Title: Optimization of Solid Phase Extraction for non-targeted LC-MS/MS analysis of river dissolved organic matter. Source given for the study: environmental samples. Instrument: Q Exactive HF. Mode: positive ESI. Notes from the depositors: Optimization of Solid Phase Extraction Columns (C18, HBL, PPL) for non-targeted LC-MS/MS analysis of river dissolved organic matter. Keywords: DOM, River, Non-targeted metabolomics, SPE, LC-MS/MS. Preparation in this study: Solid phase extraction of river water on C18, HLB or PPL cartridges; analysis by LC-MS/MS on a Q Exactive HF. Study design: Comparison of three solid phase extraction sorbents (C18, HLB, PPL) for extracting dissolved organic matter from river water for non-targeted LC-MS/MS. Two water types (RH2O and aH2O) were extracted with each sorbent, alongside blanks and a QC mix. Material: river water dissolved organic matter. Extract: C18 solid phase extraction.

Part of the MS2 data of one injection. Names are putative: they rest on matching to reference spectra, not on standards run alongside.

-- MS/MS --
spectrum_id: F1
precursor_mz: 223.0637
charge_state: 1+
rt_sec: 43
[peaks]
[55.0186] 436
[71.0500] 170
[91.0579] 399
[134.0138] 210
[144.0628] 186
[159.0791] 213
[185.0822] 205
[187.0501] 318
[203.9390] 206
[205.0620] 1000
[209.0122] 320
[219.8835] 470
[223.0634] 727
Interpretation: No confident match or formula.

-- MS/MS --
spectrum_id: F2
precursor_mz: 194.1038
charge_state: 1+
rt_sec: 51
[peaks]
[58.0656] 37 C3H8N+
[83.9517] 12
[113.9636] 22
[124.0508] 116 C5H6N3O+ loss of C3H6N2
[135.0439] 124 C6H5N3O+•
[141.9693] 15
[142.0607] 26
[149.0452] 24 C6H5N4O+ loss of C2H7N
[149.0584] 18 C7H7N3O+•
[149.9359] 15
[167.0564] 28
[170.9725] 32
[176.1071] 18
[194.1028] 1000 C8H12N5O+ precursor
Interpretation: C8H12N5O+; most likely C8H11N5O as [M+H]+. No structure assigned. Confidence 0.92.
Chance of each structure for C8H11N5O [M+H]+: 2-(dimethylamino)-9-methyl-1H-purin-6-one, CN(C)c1nc2c(ncn2C)c(=O)[nH]1: 0.15; CN(C)c1nc(O)c2c(ncn2C)n1: 0.07; 2-(dimethylamino)-3-methyl-7H-purin-6-one, CN(C)c1nc(=O)c2[nH]cnc2n1C: 0.04; other: 0.74

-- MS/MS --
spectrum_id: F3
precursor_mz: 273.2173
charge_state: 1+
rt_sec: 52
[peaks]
[84.0811] 36
[91.0923] 30
[97.0438] 29
[102.0918] 37
[112.0757] 52 C6H10NO+
[140.1070] 1000 C8H14NO+
[142.1228] 177 C8H16NO+
[150.9018] 27
[160.1332] 599 C8H18NO2+
[224.9732] 35
[273.2179] 72 C14H29N2O3+ precursor
Interpretation: Composition C14H29N2O3+; not identified further. Confidence 0.97.

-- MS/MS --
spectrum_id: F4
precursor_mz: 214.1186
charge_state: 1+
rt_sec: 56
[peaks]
[55.9351] 42
[59.0498] 473 C3H7O+
[71.0045] 30
[86.0605] 44 C4H8NO+
[101.0601] 1000 C5H9O2+
[137.0714] 36
[141.0003] 88
[154.0974] 591 C7H12N3O+ loss of C2H4O2
[159.1781] 32
[182.0925] 639 C8H12N3O2+ loss of CH4O
[214.1187] 728 C9H16N3O3+ precursor
Interpretation: C9H16N3O3+; most likely C9H15N3O3 as [M+H]+. No structure assigned. Confidence 0.97.

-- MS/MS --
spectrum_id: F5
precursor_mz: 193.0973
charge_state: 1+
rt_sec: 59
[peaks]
[55.0185] 29 C3H3O+
[86.0606] 239 C4H8NO+
[96.0448] 258 C5H6NO+ loss of C5H7NO
[96.9594] 20
[98.0606] 94 C5H8NO+ loss of C5H5NO
[108.0450] 144 C6H6NO+ loss of C4H7NO
[126.0554] 39 C6H8NO2+ loss of C4H5N
[162.0549] 46 C9H8NO2+ loss of CH5N
[175.0154] 79
[193.0973] 1000 C10H13N2O2+ precursor
Interpretation: Composition C10H13N2O2+; not identified further. Confidence 0.96.

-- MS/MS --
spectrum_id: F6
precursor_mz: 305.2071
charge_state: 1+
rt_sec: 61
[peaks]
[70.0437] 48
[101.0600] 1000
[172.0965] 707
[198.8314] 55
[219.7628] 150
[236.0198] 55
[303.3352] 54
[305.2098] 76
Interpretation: No confident match or formula.

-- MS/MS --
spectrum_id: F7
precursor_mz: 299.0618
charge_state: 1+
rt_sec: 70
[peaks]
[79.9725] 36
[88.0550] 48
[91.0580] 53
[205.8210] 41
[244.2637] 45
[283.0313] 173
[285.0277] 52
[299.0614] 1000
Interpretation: Unknown.

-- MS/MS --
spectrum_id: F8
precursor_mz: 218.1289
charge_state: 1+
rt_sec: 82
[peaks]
[56.0165] 24
[56.0502] 1000 C3H6N+
[58.0658] 57 C3H8N+
[64.0595] 23
[70.0656] 34
[97.0763] 111 C5H9N2+
[99.0921] 28
[125.0705] 32
[166.9458] 265
[184.9564] 134
[194.9415] 344
[202.9658] 28
[212.9515] 289
Interpretation: Noramidopyrine, CNc1c(C)n(C)n(-c2ccccc2)c1=O; C12H15N3O, [M+H]+. No standard was run. Likely class: Azoles. Confidence 0.90.
Chance of each structure for C12H15N3O [M+H]+: Noramidopyrine, CNc1c(C)n(C)n(-c2ccccc2)c1=O: 0.90; other: 0.10

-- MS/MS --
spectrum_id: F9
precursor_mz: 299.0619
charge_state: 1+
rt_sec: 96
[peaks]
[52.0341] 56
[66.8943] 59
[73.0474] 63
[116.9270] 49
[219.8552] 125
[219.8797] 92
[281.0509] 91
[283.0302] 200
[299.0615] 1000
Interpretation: No confident match or formula.

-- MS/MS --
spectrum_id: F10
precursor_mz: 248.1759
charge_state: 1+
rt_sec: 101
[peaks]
[56.0502] 34
[70.0657] 43 C4H8N+
[99.0921] 1000 C5H11N2+
[225.0430] 36
[230.1035] 51
[248.1756] 162 C14H22N3O+ precursor
Interpretation: C14H22N3O+; most likely C14H21N3O as [M+H]+. No structure assigned. Confidence 1.00.
Chance of each structure for C14H21N3O [M+H]+: N-(2,6-dimethylphenyl)-2-piperazin-1-ylacetamide, Cc1cccc(C)c1NC(=O)CN1CCNCC1: 0.49; other: 0.51

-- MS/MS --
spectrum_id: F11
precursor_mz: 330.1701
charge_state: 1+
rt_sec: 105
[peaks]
[53.9868] 43
[79.9254] 43
[123.8521] 46
[294.1480] 311
[312.1591] 1000 C19H22NO3+ loss of H2O
[312.1998] 63
[330.1700] 363 C19H24NO4+ precursor
Interpretation: Composition C19H24NO4+; not identified further. Confidence 0.96.
Chance of each structure for C19H23NO4 [M+H]+: Naloxol, C=CCN1CCC23c4c5ccc(O)c4OC2C(O)CCC3(O)C1C5: 0.46; COc1ccc2c3c1OC1(C)C(=O)CCC4(O)C(C2)N(C)CCC314: 0.06; C=CCN1CCC23CC(=O)CCC2(O)C1Cc1ccc(O)c(O)c13: 0.05; other: 0.43

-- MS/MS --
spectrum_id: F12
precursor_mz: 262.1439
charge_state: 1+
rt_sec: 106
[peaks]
[128.0622] 94
[129.0700] 62 C10H9+
[140.0705] 166 C7H10NO2+
[143.0861] 528 C11H11+
[153.0699] 96 C12H9+
[155.0857] 392 C12H11+
[170.0966] 311 C12H12N+ loss of C3H8O3
[171.0805] 1000 C12H11O+ loss of C3H9NO2
[218.0809] 52 C12H12NO3+ loss of C3H8
[220.7763] 86
[220.7975] 111
[234.9392] 47
[244.1331] 85 C15H18NO2+ loss of H2O
[262.1429] 390 C15H20NO3+ precursor
Interpretation: Composition C15H20NO3+; not identified further. Confidence 1.00.

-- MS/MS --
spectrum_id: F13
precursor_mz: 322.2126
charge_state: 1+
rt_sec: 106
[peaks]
[70.0658] 95 C4H8N+
[98.0843] 203
[101.1076] 34 C5H13N2+
[143.1180] 1000 C7H15N2O+
[173.1286] 398 C8H17N2O2+ from *CN1CCN(CC(O)CO)CC1
[198.1024] 33
[299.0604] 44
[303.3212] 36
[322.2125] 618 C17H28N3O3+ precursor
Interpretation: Putatively O-Desarylranolazine (C17H27N3O3, [M+H]+): Cc1cccc(C)c1NC(=O)CN1CCN(CC(O)CO)CC1

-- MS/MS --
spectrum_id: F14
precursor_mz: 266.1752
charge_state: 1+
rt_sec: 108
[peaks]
[87.0442] 55 C4H7O2+
[107.0495] 704 C7H7O+
[114.0914] 39
[132.1020] 422 C6H14NO2+
[135.0805] 1000 C9H11O+
[234.0986] 41
[248.7832] 28
[266.1761] 282 C15H24NO3+ precursor
Interpretation: Composition C15H24NO3+; not identified further. Confidence 1.00.

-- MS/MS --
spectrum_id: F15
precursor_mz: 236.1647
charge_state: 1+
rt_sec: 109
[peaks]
[58.0658] 57 C3H8N+
[59.9934] 54
[69.0765] 46
[91.0547] 1000 C7H7+
[101.0603] 94 C5H9O2+
[102.0915] 62 C5H12NO+
[144.1026] 265 C7H14NO2+ loss of C7H8
[190.0980] 136
[213.9229] 114
[236.1649] 677 C14H22NO2+ precursor
Interpretation: Composition C14H22NO2+; not identified further. Confidence 0.99.
Chance of each structure for C14H22NO2 [M]+: C[N+](C)(CCCCC(=O)O)Cc1ccccc1 (in silico): 0.17; other: 0.83

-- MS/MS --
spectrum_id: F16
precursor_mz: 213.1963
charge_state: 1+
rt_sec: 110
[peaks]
[57.0706] 68 C4H9+
[60.0451] 329 C2H6NO+
[72.0451] 183 C3H6NO+
[81.0704] 167 C6H9+
[88.0762] 62 C4H10NO+
[95.0859] 148 C7H11+
[135.0922] 70
[137.1325] 993 C10H17+ loss of C2H8N2O
[151.0733] 69
[154.1590] 72 C10H20N+ loss of C2H5NO
[177.1021] 163
[195.1127] 57
[196.1699] 576 C12H22NO+ loss of NH3
[213.1961] 1000 C12H25N2O+ precursor
Interpretation: Composition C12H25N2O+; not identified further. Confidence 0.99.

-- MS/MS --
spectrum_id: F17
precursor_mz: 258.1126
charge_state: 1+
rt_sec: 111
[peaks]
[108.0447] 183 C6H6NO+
[122.0600] 47 C7H8NO+
[126.0552] 47 C6H8NO2+
[137.0597] 239 C8H9O2+
[196.2024] 22
[243.0893] 98 C14H13NO3+•
[258.1123] 1000 C15H16NO3+ precursor
Interpretation: C15H16NO3+; most likely C15H15NO3 as [M+H]+. No structure assigned. Confidence 0.88.

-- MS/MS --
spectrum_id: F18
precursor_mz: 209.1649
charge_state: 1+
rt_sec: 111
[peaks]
[55.0185] 33
[59.0495] 36
[69.0704] 226 C5H9+
[71.0856] 34
[79.0547] 63 C6H7+
[89.0600] 80
[96.0812] 1000 C6H10N+
[97.0651] 37
[113.1076] 290 C6H13N2+ loss of C6H8O
[133.0855] 43
[185.9286] 64
[191.0468] 80
[203.9377] 208
[209.1650] 408 C12H21N2O+ precursor
Interpretation: Composition C12H21N2O+; not identified further. Confidence 0.97.

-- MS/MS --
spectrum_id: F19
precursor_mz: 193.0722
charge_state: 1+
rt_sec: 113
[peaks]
[55.0185] 8 C3H3O+
[58.9836] 7
[62.0090] 8
[85.9981] 7
[118.9365] 7
[134.0356] 11 C6H4N3O+ loss of C2H5NO
[152.0455] 198 C6H6N3O2+ loss of C2H3N
[161.0546] 10
[175.0152] 19
[175.0618] 87 C8H7N4O+ loss of H2O
[180.0404] 131
[193.0720] 1000 C8H9N4O2+ precursor
Interpretation: Composition C8H9N4O2+; not identified further. Confidence 0.99.

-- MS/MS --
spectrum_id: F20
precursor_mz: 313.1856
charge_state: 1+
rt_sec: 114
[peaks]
[57.0342] 865 C3H5O+
[59.0499] 139 C3H7O+
[87.0448] 62 C4H7O2+
[89.0602] 804 C4H9O2+
[101.0601] 1000 C5H9O2+
[107.0705] 54 C4H11O3+
[133.0859] 59 C6H13O3+
[145.0860] 253 C7H13O3+
[163.0961] 33
[207.1229] 35
Interpretation: C13H29O8+; most likely C13H28O8 as [M+H]+. No structure assigned. Likely class: Glycerolipids. Confidence 1.00.
Chance of each structure for C13H28O8 [M+H]+: OCCOCCOCCOCC(O)COCCOCCO (in silico): 0.13; OCCOCCOCCOCC(CO)OCCOCCO: 0.08; OCCOCCOCC(COCCO)OCCOCCO: 0.04; pentaerythritol ethoxylate (3/4 EO/OH), OCCOCC(COCCO)(COCCO)COCCO: 0.03; other: 0.72

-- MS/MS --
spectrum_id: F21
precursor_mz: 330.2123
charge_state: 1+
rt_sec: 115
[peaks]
[57.0342] 598 C3H5O+
[59.0498] 117 C3H7O+
[74.0968] 63
[89.0602] 679 C4H9O2+
[101.0600] 1000 C5H9O2+
[107.0704] 74 C4H11O3+
[119.0697] 57 C5H11O3+
[133.0856] 86 C6H13O3+
[145.0860] 385 C7H13O3+
[193.9177] 56
[207.1227] 95
[257.0670] 69
[279.2426] 59
[313.1851] 85
Interpretation: C13H32NO8+; most likely C13H28O8 as [M+NH4]+. No structure assigned. Confidence 0.98.
Chance of each structure for C13H28O8 [M+NH4]+: OCCOCCOCCOCC(O)COCCOCCO (in silico): 0.16; OCCOCCOCCOCC(CO)OCCOCCO: 0.04; pentaerythritol ethoxylate (3/4 EO/OH), OCCOCC(COCCO)(COCCO)COCCO: 0.03; other: 0.77

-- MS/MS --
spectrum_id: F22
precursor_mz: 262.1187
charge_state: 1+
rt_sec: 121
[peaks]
[56.0502] 206 C3H6N+
[83.0609] 529 C4H7N2+
[120.0445] 667 C7H6NO+
[129.9400] 62
[135.0241] 73
[139.0314] 64
[174.9366] 61
[175.0865] 105 C10H11N2O+ loss of C3H5NO2
[220.1077] 478 C11H14N3O2+ loss of C2H2O
[221.8687] 107
[221.8903] 131
[244.1082] 1000 C13H14N3O2+ loss of H2O
[245.0678] 85
[262.1185] 153 C13H16N3O3+ precursor
Interpretation: C13H16N3O3+; most likely C13H15N3O3 as [M+H]+. No structure assigned. Likely class: Azoles. Confidence 0.96.
Chance of each structure for C13H15N3O3 [M+H]+: CC(=O)Nc1c(C)n(C)n(-c2cccc(O)c2)c1=O (in silico): 0.12; CC(=O)Nc1c(C)n(C)n(-c2ccccc2O)c1=O (in silico): 0.05; other: 0.83

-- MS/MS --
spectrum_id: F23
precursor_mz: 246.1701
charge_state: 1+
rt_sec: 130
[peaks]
[72.0816] 31
[87.0447] 191 C4H7O2+
[100.0761] 27
[104.1226] 22
[114.1280] 1000 C7H16N+
[160.1331] 600 C8H18NO2+ loss of C4H6O2
[212.9942] 26
[217.1162] 28
[246.1713] 77 C12H24NO4+ precursor
Interpretation: Composition C12H24NO4+; not identified further. Likely class: Carboxylic acids and derivatives. Confidence 1.00.

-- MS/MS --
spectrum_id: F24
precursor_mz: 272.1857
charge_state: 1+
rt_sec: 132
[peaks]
[58.0658] 1000 C3H8N+
[73.9904] 30
[81.0703] 108 C6H9+
[84.0813] 62 C5H10N+
[114.0912] 39
[123.1165] 167 C9H15+
[140.1435] 75 C9H18N+
[218.1606] 131
[221.8921] 30
[244.1345] 31
[272.1864] 282 C14H26NO4+ precursor
Interpretation: C14H26NO4+; most likely C14H25NO4 as [M+H]+. No structure assigned. Confidence 0.96.
Chance of each structure for C14H25NO4 [M+H]+: COC(=O)CCC(=O)OC1CC(C)(C)NC(C)(C)C1: 0.25; CC1(C)CC(OC(=O)CCCC(=O)O)CC(C)(C)N1: 0.23; CC(CC(=O)OC1CC(C)(C)NC(C)(C)C1)C(=O)O: 0.04; other: 0.48

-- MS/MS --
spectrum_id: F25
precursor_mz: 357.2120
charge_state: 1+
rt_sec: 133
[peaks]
[57.0342] 408 C3H5O+
[59.0497] 89 C3H7O+
[74.0968] 52
[87.0443] 47 C4H7O2+
[89.0602] 1000 C4H9O2+
[101.0601] 364 C5H9O2+
[133.0859] 189 C6H13O3+
[145.0860] 175 C7H13O3+
[152.1061] 61
[248.9755] 42
[297.0645] 42
Interpretation: C15H33O9+; most likely C15H32O9 as [M+H]+. No structure assigned. Likely class: Glycerolipids. Confidence 0.99.
Chance of each structure for C15H32O9 [M+H]+: 1,3-bis[2-[2-(2-hydroxyethoxy)ethoxy]ethoxy]propan-2-ol, OCCOCCOCCOCC(O)COCCOCCOCCO: 0.16; other: 0.84

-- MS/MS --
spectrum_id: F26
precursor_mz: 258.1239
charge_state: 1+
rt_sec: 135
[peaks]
[61.9096] 50
[72.0814] 1000 C4H10N+
[169.0396] 51
[199.0529] 58
[238.0760] 58
[240.1129] 531 C14H14N3O+ loss of H2O
[258.1239] 648 C14H16N3O2+ precursor
Interpretation: C14H16N3O2+; most likely C14H15N3O2 as [M+H]+. No structure assigned. Confidence 0.93.

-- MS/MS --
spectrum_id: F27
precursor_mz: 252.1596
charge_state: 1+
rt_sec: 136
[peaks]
[56.0501] 225 C3H6N+
[72.0815] 226 C4H10N+
[74.0605] 223 C3H8NO+
[98.0965] 89 C6H12N+
[104.1072] 81 C5H14NO+
[106.9500] 50
[116.1071] 163 C6H14NO+
[133.0645] 174 C9H9O+
[137.0594] 180 C8H9O2+
[163.0750] 204 C10H11O2+ loss of C4H11NO
[175.0746] 177
[192.1026] 55 C11H14NO2+ loss of C3H8O
[210.1118] 149 C11H16NO3+ loss of C3H6
[252.1600] 1000 C14H22NO3+ precursor
Interpretation: C14H22NO3+; most likely C14H21NO3 as [M+H]+. No structure assigned. Confidence 0.98.
Chance of each structure for C14H21NO3 [M+H]+: 1-[4-[2-hydroxy-3-(propan-2-ylamino)propoxy]phenyl]ethanone, CC(=O)c1ccc(OCC(O)CNC(C)C)cc1: 0.43; other: 0.57

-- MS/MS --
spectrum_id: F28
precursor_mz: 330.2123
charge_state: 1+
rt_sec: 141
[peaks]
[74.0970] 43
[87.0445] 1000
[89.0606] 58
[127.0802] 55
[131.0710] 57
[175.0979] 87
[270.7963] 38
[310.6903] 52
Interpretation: No annotation.

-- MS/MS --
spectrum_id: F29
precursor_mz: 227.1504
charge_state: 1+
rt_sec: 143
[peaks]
[55.0551] 82 C4H7+
[70.0657] 69 C4H8N+
[72.0812] 208 C4H10N+
[90.9768] 59
[97.1014] 166 C7H13+
[112.1130] 57 C7H14N+
[114.1277] 229 C7H16N+
[124.1118] 72 C8H14N+
[141.1383] 239 C8H17N2+ loss of C2H2N2O2
[151.0724] 118
[152.0949] 129 C8H12N2O+•
[167.1180] 1000 C9H15N2O+ loss of CH4N2O
[184.1446] 191 C9H18N3O+ loss of HNCO
[221.9036] 111
Interpretation: C10H19N4O2+; most likely C10H18N4O2 as [M+H]+. No structure assigned. Confidence 0.94.

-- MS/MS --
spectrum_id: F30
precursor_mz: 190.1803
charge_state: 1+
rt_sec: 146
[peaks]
[56.0501] 52 C3H6N+
[57.0706] 32
[74.0606] 56 C3H8NO+
[88.0760] 42 C4H10NO+
[100.1124] 59 C6H14N+ loss of C4H10O2
[116.1069] 42 C6H14NO+ loss of C4H10O
[130.1227] 175 C7H16NO+ loss of C3H8O
[134.1177] 40
[142.1591] 1000 C9H20N+ loss of CH4O2
[166.9448] 25
[172.1697] 47 C10H22NO+ loss of H2O
[190.1801] 905 C10H24NO2+ precursor
Interpretation: C10H24NO2+; most likely C10H23NO2 as [M+H]+. No structure assigned. Likely class: Organonitrogen compounds. Confidence 0.78.
Chance of each structure for C10H23NO2 [M+H]+: N-butyl-N-(2-hydroxyethyl)butan-1-amine oxide, CCCC[N+]([O-])(CCO)CCCC (in silico): 0.08; 2-(dibutylamino)ethane-1,1-diol, CCCCN(CCCC)CC(O)O: 0.04; other: 0.88

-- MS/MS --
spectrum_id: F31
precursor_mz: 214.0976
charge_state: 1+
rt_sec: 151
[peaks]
[53.0392] 31
[56.0502] 236 C3H6N+
[83.0609] 785 C4H7N2+
[95.0492] 106 C6H7O+
[100.0756] 28
[104.0498] 1000 C7H6N+
[105.0449] 61 C6H5N2+
[141.0005] 36
[145.0764] 39
[214.0978] 815 C12H12N3O+ precursor
Interpretation: Composition C12H12N3O+; not identified further. Likely class: Azoles. Confidence 0.99.

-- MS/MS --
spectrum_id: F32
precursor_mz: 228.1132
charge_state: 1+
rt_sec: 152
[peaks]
[83.0609] 680 C4H7N2+
[94.0656] 87 C6H8N+
[104.0498] 545 C7H6N+
[145.0760] 78 C9H9N2+ loss of C4H5NO
[159.0556] 65 C9H7N2O+ loss of C4H7N
[159.0917] 338 C10H11N2+ loss of C3H3NO
[172.0632] 116 C10H8N2O+•
[173.0710] 91 C10H9N2O+ loss of C3H5N
[185.0713] 88 C11H9N2O+ loss of C2H5N
[186.0793] 58
[187.0868] 64 C11H11N2O+ loss of C2H3N
[213.0896] 110 C12H11N3O+•
[226.0961] 72
[228.1134] 1000 C13H14N3O+ precursor
Interpretation: Composition C13H14N3O+; not identified further. Confidence 1.00.

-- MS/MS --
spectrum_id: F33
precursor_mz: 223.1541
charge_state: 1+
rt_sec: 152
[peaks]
[55.0185] 132 C3H3O+
[59.0499] 207 C3H7O+
[66.0608] 68
[73.0290] 87 C3H5O2+
[73.0474] 101
[85.9051] 74
[89.0602] 1000 C4H9O2+
[91.0580] 151
[143.1068] 114 C8H15O2+ loss of C2H8O3
[187.0524] 93
[205.0628] 333
[207.0335] 85
[209.0123] 88
Interpretation: C10H23O5+; most likely C10H22O5 as [M+H]+. No structure assigned. Likely class: Organooxygen compounds. Confidence 0.96.
Chance of each structure for C10H22O5 [M+H]+: Tetraglyme, COCCOCCOCCOCCOC: 0.10; other: 0.90
